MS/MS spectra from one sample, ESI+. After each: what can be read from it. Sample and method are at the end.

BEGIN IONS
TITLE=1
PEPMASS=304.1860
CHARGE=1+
50.047 6
72.081 12 C4H10N+
118.086 5 C5H12NO2+ (C8H14N2O3 lost)
130.085 6 C6H12NO2+ (C7H14N2O3 lost)
159.112 100 C7H15N2O2+ (C6H11NO3 lost)
167.199 6
187.107 35 C8H15N2O3+ (C5H11NO2 lost)
198.113 11 C10H16NO3+ (C3H10N2O2 lost)
200.088 7
240.124 8
262.128 8
286.126 19
END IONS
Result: Ion C13H26N3O5+, likely [M+H]+ of C13H25N3O5; structure open. (p = 0.97). Elutes at 8.0 min.
Structure candidates for C13H25N3O5 [M+H]+, most likely first: 0.48 Ser-Val-Val, CC(C)C(NC(=O)C(NC(=O)C(N)CO)C(C)C)C(=O)O; 0.03 Val-Ser-Val, CC(C)C(N)C(=O)NC(CO)C(=O)NC(C(=O)O)C(C)C; 0.49 other

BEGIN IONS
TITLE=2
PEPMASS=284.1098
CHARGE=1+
89.059 1 C4H9O2+ (C7H10NNaO4 lost)
125.021 2 C4H6NaO3+ (C7H13NO3 lost)
133.086 1 C6H13O3+ (C5H6NNaO3 lost)
140.068 19 C5H11NNaO2+ (C6H8O4 lost)
149.020 1 C6H6NaO3+ (C5H13NO3 lost)
167.032 3 C6H8NaO4+ (C5H11NO2 lost)
182.079 8 C7H13NNaO3+ (C4H6O3 lost)
220.096 1
222.110 20 C10H17NNaO3+ (CH2O3 lost)
224.089 2 C9H15NNaO4+ (C2H4O2 lost)
238.088 1
238.109 1
239.148 2
242.086 1
265.883 1
266.075 1
266.099 3 C11H17NNaO5+ (H2O lost)
284.110 100 precursor
END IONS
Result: Ion C11H19NNaO6+, likely [M+Na]+ of C11H19NO6; structure open. (p = 0.98). Elutes at 8.2 min.

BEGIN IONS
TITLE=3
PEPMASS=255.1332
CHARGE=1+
84.081 14 C5H10N+ (C7H9NO4 lost)
128.071 3
130.086 8 C6H12NO2+ (C6H7NO2 lost)
134.096 80 C9H12N+ (C3H7NO4 lost)
140.034 5 C6H6NO3+ (C6H13NO lost)
141.037 5
146.096 14 C10H12N+ (C2H7NO4 lost)
148.112 3
162.091 7 C10H12NO+ (C2H7NO3 lost)
164.107 4 C10H14NO+ (C2H5NO3 lost)
173.107 6 C11H13N2+ (CH6O4 lost)
174.091 6 C11H12NO+ (CH7NO3 lost)
176.107 6 C11H14NO+ (CH5NO3 lost)
177.102 3
191.118 29 C11H15N2O+ (CH2O2 + H2O lost)
192.102 37 C11H14NO2+ (CH5NO2 lost)
196.068 5
197.128 48 C10H17N2O2+ (C2H2O2 lost)
209.128 67 C11H17N2O2+ (CH2O2 lost)
211.107 3
237.123 13 C12H17N2O3+ (H2O lost)
255.134 100 precursor
END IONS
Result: Ion C12H19N2O4+, likely [M+H]+ of C12H18N2O4; structure open. (p = 0.99). Elutes at 8.1 min.
Structure candidates for C12H18N2O4 [M+H]+, most likely first: 0.09 pyrraline, NC(CCCCn1c(C=O)ccc1CO)C(=O)O; 0.05 NC(CCCCn1cccc1C(=O)CO)C(=O)O (in silico); 0.86 other

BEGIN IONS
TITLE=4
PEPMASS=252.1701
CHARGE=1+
84.081 3
112.076 6 C6H10NO+ (C7H12N2O lost)
123.091 100 C7H11N2+ (C6H11NO2 lost)
130.086 33 C6H12NO2+ (C7H10N2 lost)
135.091 11 C8H11N2+ (C5H11NO2 lost)
206.080 2
234.160 24 C13H20N3O+ (H2O lost)
END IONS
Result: The ion is C13H22N3O2+. (p = 0.90). Elutes at 8.2 min.

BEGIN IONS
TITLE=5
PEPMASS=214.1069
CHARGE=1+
70.065 9 C4H8N+ (C6H8O4 lost)
72.081 4
82.065 3
84.044 7 C4H6NO+ (C6H10O3 lost)
85.065 14 C5H9O+ (C5H7NO3 lost)
100.075 5 C5H10NO+ (C5H6O3 lost)
125.023 13 C6H5O3+ (C4H11NO lost)
130.050 6 C5H8NO3+ (C5H8O lost)
140.107 7 C8H14NO+ (C2H2O3 lost)
141.000 16
152.070 5 C8H10NO2+ (C2H6O2 lost)
154.032 13
154.085 4
158.027 13
161.156 3
164.034 5
168.065 17 C8H10NO3+ (C2H6O lost)
168.102 100 C9H14NO2+ (CH2O2 lost)
178.086 10 C10H12NO2+ (2 H2O lost)
196.061 5
196.096 23 C10H14NO3+ (H2O lost)
214.106 60 precursor
END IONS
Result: Ion C10H16NO4+, likely [M+H]+ of C10H15NO4; structure open. Class: Carboxylic acids and derivatives. (p = 0.91). Elutes at 8.1 min.
Structure candidates for C10H15NO4 [M+H]+, most likely first: 0.31 kainic acid, C=C(C)C1CNC(C(=O)O)C1CC(=O)O; 0.07 CC1(C)OC(=O)CC2C(C(=O)O)NCC21; 0.06 CC(C)(C)C(=O)N1C(=O)CCC1C(=O)O; 0.56 other

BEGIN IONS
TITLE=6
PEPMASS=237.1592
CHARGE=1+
55.054 7 C4H7+ (C9H14N2O2 lost)
59.049 1
83.049 5 C5H7O+ (C8H14N2O lost)
101.060 26 C5H9O2+ (C8H12N2 lost)
137.107 35 C8H13N2+ (C5H8O2 lost)
237.159 100 precursor
END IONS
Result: The ion is C13H21N2O2+. (p = 0.98). Elutes at 8.2 min.

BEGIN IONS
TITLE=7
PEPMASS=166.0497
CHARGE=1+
80.049 3
108.044 100 C6H6NO+ (C2H2O2 lost)
120.081 34
138.055 41 C7H8NO2+ (CO lost)
138.091 4
142.967 4
166.049 14 precursor
END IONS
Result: Ion C8H8NO3+, likely [M+H]+ of C8H7NO3; structure open. (p = 0.94). Elutes at 8.0 min.
Structure candidates for C8H7NO3 [M+H]+, most likely first: 0.09 N-(1,3-benzodioxol-5-yl)formamide, O=CNc1ccc2c(c1)OCO2; 0.04 3-oxo-1,4-dihydropyrrolo[2,1-c][1,4]oxazine-6-carbaldehyde, O=Cc1ccc2n1CC(=O)OC2; 0.04 6-amino-1,3-benzodioxole-5-carbaldehyde, Nc1cc2c(cc1C=O)OCO2; 0.83 other

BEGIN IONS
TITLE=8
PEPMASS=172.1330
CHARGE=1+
55.055 3
56.050 21 C3H6N+ (C6H12O2 lost)
67.054 5 C5H7+ (C4H11NO2 lost)
69.034 3
69.070 8 C5H9+ (C4H9NO2 lost)
83.085 9 C6H11+ (C3H7NO2 lost)
89.071 4
95.086 7 C7H11+ (C2H7NO2 lost)
107.950 3
109.101 24 C8H13+ (CH5NO2 lost)
111.117 4
119.086 7 C9H11+ (2 H2O + NH3 lost)
126.091 29 C7H12NO+ (C2H6O lost)
126.128 3
127.076 3
130.967 4
136.112 4
137.096 9 C9H13O+ (H2O + NH3 lost)
148.977 18
154.086 9
154.122 100 C9H16NO+ (H2O lost)
172.133 48 precursor
END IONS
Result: Ion C9H18NO2+, likely [M+H]+ of C9H17NO2; structure open. (p = 0.73). Elutes at 8.2 min.

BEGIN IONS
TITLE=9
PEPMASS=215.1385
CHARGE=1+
70.065 100 C4H8N+ (C6H11NO3 lost)
72.081 4 C4H10N+ (C6H9NO3 lost)
74.096 10 C4H12N+ (C6H7NO3 lost)
86.096 3 C5H12N+ (C5H7NO3 lost)
92.079 3
116.053 2
127.039 2
169.133 5 C9H17N2O+ (CH2O2 lost)
197.097 3
215.139 45 precursor
END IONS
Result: Tentative: H-Pro-Val-OH (C10H18N2O3, [M+H]+), C(C)(C)C(NC(=O)C1CCCN1)C(=O)O, or a close isomer. Compound class: Carboxylic acids and derivatives. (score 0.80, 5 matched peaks). Elutes at 8.0 min.

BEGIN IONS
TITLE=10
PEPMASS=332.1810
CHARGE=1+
72.081 73 C4H10N+
86.096 21 C5H12N+
99.044 10 C5H7O2+
102.055 18 C4H8NO2+
118.086 12 C5H12NO2+
132.102 19 C6H14NO2+
155.081 16 C7H11N2O2+ (C7H15NO4 lost)
169.096 11 C8H13N2O2+ (C6H13NO4 lost)
173.092 80 C7H13N2O3+ (C7H13NO3 lost)
187.108 100 C8H15N2O3+ (C6H11NO3 lost)
197.127 10
199.107 51 C9H15N2O3+ (C5H11NO3 lost)
201.086 60 C8H13N2O4+ (C6H13NO2 lost)
203.022 10
215.102 66 C9H15N2O4+ (C5H11NO2 lost)
233.113 29 C9H17N2O5+ (C5H9NO lost)
241.015 17
243.133 13 C11H19N2O4+ (C3H7NO2 lost)
269.082 19
286.107 15
288.156 13
332.180 32 precursor
END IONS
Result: Ion C14H26N3O6+, likely [M+H]+ of C14H25N3O6; structure open. (p = 0.95). Elutes at 8.2 min.

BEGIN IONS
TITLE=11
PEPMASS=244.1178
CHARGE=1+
84.081 6 C5H10N+ (C6H8O5 lost)
86.096 5 C5H12N+ (C6H6O5 lost)
100.076 80 C5H10NO+ (C6H8O4 lost)
101.060 7 C5H9O2+ (C6H9NO3 lost)
109.028 78 C6H5O2+ (C5H13NO3 lost)
110.060 7 C6H8NO+ (C5H10O4 lost)
118.086 8 C5H12NO2+ (C6H6O3 lost)
126.055 10 C6H8NO2+ (C5H10O3 lost)
127.039 6 C6H7O3+ (C5H11NO2 lost)
130.050 8 C5H8NO3+ (C6H10O2 lost)
133.032 9
180.101 8 C10H14NO2+ (CH2O2 + H2O lost)
186.112 22 C9H16NO3+ (C2H2O2 lost)
198.112 39 C10H16NO3+ (CH2O2 lost)
198.129 6
198.149 13
203.022 5
208.097 100 C11H14NO3+ (2 H2O lost)
226.107 77 C11H16NO4+ (H2O lost)
226.143 5
239.006 6
244.118 59 precursor
END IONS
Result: The ion is C11H18NO5+. (p = 1.00). Elutes at 8.2 min.

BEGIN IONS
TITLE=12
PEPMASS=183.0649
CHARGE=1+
67.054 12 C5H7+ (C4H4O4 lost)
72.081 27
81.070 9 C6H9+ (C3H2O4 lost)
84.044 20
91.054 11 C7H7+ (C2H4O4 lost)
93.070 12 C7H9+ (C2H2O4 lost)
95.049 23 C6H7O+ (C3H4O3 lost)
109.065 32 C7H9O+ (C2H2O3 lost)
113.964 8
123.044 50 C7H7O2+ (C2H4O2 lost)
127.086 10
137.060 100 C8H9O2+ (CH2O2 lost)
137.096 7
138.091 13
139.086 36
140.071 20
155.070 9 C8H11O3+ (CO lost)
155.081 39
155.117 7
165.054 96 C9H9O3+ (H2O lost)
165.091 8
183.064 24 precursor
END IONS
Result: The ion is C9H11O4+. (p = 1.00). Elutes at 8.0 min.

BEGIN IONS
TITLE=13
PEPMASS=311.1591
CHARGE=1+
55.054 2 C4H7+
83.049 1
101.060 7 C5H9O2+
111.055 12 C5H7N2O+
207.112 1
211.107 46 C10H15N2O3+ (C5H8O2 lost)
311.159 100 precursor
END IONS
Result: Level 4: C15H22N2O5 | [M+H]+. Elutes at 8.0 min.

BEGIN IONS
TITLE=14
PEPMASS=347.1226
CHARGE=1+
54.009 2
163.038 4 C9H7O3+ (C8H12N2O3 lost)
167.081 100 C8H11N2O2+ (C9H8O4 lost)
202.088 4
216.066 3
230.046 3
230.163 3
232.154 8
240.056 3
273.123 77 C15H17N2O3+ (C2H2O3 lost)
275.142 4
283.107 3
301.117 24
347.123 80 precursor
END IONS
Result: Ion C17H19N2O6+, likely [M+H]+ of C17H18N2O6; structure open. (p = 0.93). Elutes at 8.2 min.

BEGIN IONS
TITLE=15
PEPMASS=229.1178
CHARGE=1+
70.065 4 C4H8N+ (C6H9NO4 lost)
86.096 64 C5H12N+ (C5H5NO4 lost)
116.070 100 C5H10NO2+ (C5H7NO2 lost)
183.113 4
END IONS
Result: Ion C10H17N2O4+, likely [M+H]+ of C10H16N2O4; structure open. Class: Carboxylic acids and derivatives. (p = 0.88). Elutes at 8.0 min.
Structure candidates for C10H16N2O4 [M+H]+, most likely first: 0.24 Pyroglutamylvaline, CC(C)C(NC(=O)C1CCC(=O)N1)C(=O)O; 0.03 Hydroxyprolyl-Proline, O=C(O)C1CCCN1C(=O)C1CC(O)CN1; 0.03 CC(C)C(N)C(=O)N1C(=O)CCC1C(=O)O; 0.70 other

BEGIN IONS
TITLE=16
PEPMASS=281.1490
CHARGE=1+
55.054 6 C4H7+
72.081 100 C4H10N+ valine immonium
101.060 3
122.071 2
123.079 2
136.076 5 C8H10NO+ tyrosine immonium
163.123 3
165.054 4 C9H9O3+ (C5H12N2O lost)
181.133 6
182.081 25 C9H12NO3+ (C5H9NO lost)
235.144 3 C13H19N2O2+ (CH2O2 lost)
281.150 38 precursor
END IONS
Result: [M+H]+, C14H20N2O4, CC(C)C(N)C(=O)NC(Cc1ccc(O)cc1)C(=O)O, Val-Tyr [level 2]. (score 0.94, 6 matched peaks). Elutes at 8.2 min.

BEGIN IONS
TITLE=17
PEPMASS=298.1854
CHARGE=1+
70.065 5
87.044 12 C4H7O2+
89.060 16 C4H9O2+
91.996 4
101.060 3
103.039 46 C4H7O3+ (C8H21NO4 lost)
112.076 3
121.086 22 C5H13O3+ (C7H15NO4 lost)
130.086 6
131.070 19 C6H11O3+ (C6H17NO4 lost)
133.086 34 C6H13O3+ (C6H15NO4 lost)
147.065 12 C6H11O4+ (C6H17NO3 lost)
151.096 4 C6H15O4+ (C6H13NO3 lost)
207.123 52 C9H19O5+ (C3H9NO2 lost)
235.116 24
244.828 4
253.128 100 C10H21O7+ (C2H7N lost)
254.148 4
262.180 4
280.080 8
280.118 14
END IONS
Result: Ion C12H28NO7+, likely [M+NH4]+ of C12H24O7; structure open. (p = 0.96). Elutes at 8.2 min.
Structure candidates for C12H24O7 [M+NH4]+, most likely first: 0.48 CCOC(=O)COCCOCCOCCOCCO; 0.52 other

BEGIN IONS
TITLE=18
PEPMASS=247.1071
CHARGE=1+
70.065 2
88.076 2
102.055 7 C4H8NO2+ (C9H7NO lost)
114.054 2
130.065 3
158.060 13 C10H8NO+ (C3H7NO2 lost)
160.075 4 C10H10NO+ (C3H5NO2 lost)
175.086 4 C10H11N2O+ (C3H4O2 lost)
201.102 83 C12H13N2O+ (CH2O2 lost)
204.066 2
229.072 2
247.107 100 precursor
END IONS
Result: Ion C13H15N2O3+, likely [M+H]+ of C13H14N2O3; structure open. (p = 0.86). Elutes at 8.1 min.

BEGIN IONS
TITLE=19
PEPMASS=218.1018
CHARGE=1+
71.049 12 C4H7O+ (C5H9NO4 lost)
72.989 5
84.044 25 C4H6NO+ (C5H10O4 lost)
86.060 6 C4H8NO+ (C5H8O4 lost)
100.076 9 C5H10NO+ (C4H6O4 lost)
102.055 16 C4H8NO2+ (C5H8O3 lost)
114.037 9
115.041 16 C8H5N+•
130.050 100 C5H8NO3+ (C4H8O2 lost)
131.054 5
144.068 6
148.060 77 C5H10NO4+ (C4H6O lost)
158.118 7
172.043 16
172.061 7 C7H10NO4+ (C2H6O lost)
172.096 12 C8H14NO3+ (CH2O2 lost)
172.133 21
194.943 7
200.037 8
200.092 8 C9H14NO4+ (H2O lost)
200.128 14
218.099 7
END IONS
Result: Ion C9H16NO5+, likely [M+H]+ of C9H15NO5; structure open. Class: Carboxylic acids and derivatives. (p = 0.99). Elutes at 8.1 min.
Structure candidates for C9H15NO5 [M+H]+, most likely first: 0.19 2-(butanoylamino)pentanedioic acid, CCCC(=O)NC(CCC(=O)O)C(=O)O; 0.81 other

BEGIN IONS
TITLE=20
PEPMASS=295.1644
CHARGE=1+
55.054 4 C4H7+
59.049 1 C3H7O+
83.049 3 C5H7O+
101.060 18 C5H9O2+ (C10H14N2O2 lost)
149.107 3 C9H13N2+ (C6H10O4 lost)
177.102 13 C10H13N2O+ (C5H10O3 lost)
195.113 15 C10H15N2O2+ (C5H8O2 lost)
295.165 100 precursor
END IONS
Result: The ion is C15H23N2O4+. (p = 0.95). Elutes at 8.1 min.

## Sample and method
Organism: Homo sapiens
Sample metadata: method: LC-MS/MS positive, data-dependent MS2 setting IE2; extract: lyophilized; material: stool; treatment: vegan diet
Dataset: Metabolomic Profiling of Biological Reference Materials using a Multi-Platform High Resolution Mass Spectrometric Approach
